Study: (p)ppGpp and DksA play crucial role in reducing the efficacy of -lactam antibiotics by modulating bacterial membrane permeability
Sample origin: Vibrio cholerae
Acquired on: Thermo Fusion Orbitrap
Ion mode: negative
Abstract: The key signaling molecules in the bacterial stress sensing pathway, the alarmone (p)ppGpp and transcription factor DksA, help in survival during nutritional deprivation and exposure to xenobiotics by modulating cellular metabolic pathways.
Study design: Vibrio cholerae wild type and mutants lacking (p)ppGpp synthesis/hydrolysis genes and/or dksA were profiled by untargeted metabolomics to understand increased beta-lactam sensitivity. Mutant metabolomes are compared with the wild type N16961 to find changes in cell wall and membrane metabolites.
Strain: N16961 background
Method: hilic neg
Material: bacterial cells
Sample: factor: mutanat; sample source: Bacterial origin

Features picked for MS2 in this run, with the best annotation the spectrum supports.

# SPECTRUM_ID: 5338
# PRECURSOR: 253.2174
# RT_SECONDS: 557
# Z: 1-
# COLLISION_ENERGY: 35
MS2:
59.0134 Th / 10 <C2H3O2->
144.1517 Th / 7
196.2184 Th / 7
213.7966 Th / 6
253.2169 Th / 100 <precursor>
Interpretation: Composition C16H29O2-; not identified further.
Structure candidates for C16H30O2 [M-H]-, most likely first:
- 0.25 11Z-Tetradecenyl acetate, CCC=CCCCCCCCCCCOC(C)=O
- 0.75 something else

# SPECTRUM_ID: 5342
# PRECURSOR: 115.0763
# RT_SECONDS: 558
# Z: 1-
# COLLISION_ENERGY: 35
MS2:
56.0626 Th / 54
59.0133 Th / 100 <C2H3O2->
80.9952 Th / 62
108.8699 Th / 63
Interpretation: Composition C6H11O2-; not identified further.

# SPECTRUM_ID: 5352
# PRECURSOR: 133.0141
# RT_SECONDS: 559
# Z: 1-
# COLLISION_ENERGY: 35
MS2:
59.0135 Th / 100 <C2H3O2->
71.0133 Th / 61 <C3H3O2->
72.9926 Th / 21 <C2HO3->
86.9493 Th / 13
114.8969 Th / 16
115.0030 Th / 53 <C4H3O4->
133.0133 Th / 14 <precursor>
Interpretation: Composition C4H5O5-; not identified further.

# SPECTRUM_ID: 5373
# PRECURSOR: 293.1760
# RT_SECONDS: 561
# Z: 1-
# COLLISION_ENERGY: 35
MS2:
86.9108 Th / 14
96.9690 Th / 54
145.1539 Th / 15
220.1464 Th / 36 <C14H20O2-•>
221.1541 Th / 100 <C14H21O2->
236.1050 Th / 42 <C13H16O4-•>
Interpretation: Composition C17H25O4-; not identified further.

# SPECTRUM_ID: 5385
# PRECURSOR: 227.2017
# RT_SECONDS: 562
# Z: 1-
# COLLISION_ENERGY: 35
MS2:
59.0135 Th / 100 <C2H3O2->
99.0684 Th / 5
137.9013 Th / 5
148.0254 Th / 6
148.9723 Th / 5
166.9828 Th / 24
169.1176 Th / 6
227.2016 Th / 42 <precursor>
Interpretation: C14H27O2-; most likely C14H28O2 as [M-H]-. No structure assigned. Likely class: Fatty Acyls.
Structure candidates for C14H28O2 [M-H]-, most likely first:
- 0.11 Dodecyl acetate, CCCCCCCCCCCCOC(C)=O
- 0.10 Myristic acid, CCCCCCCCCCCCCC(=O)O
- 0.79 something else
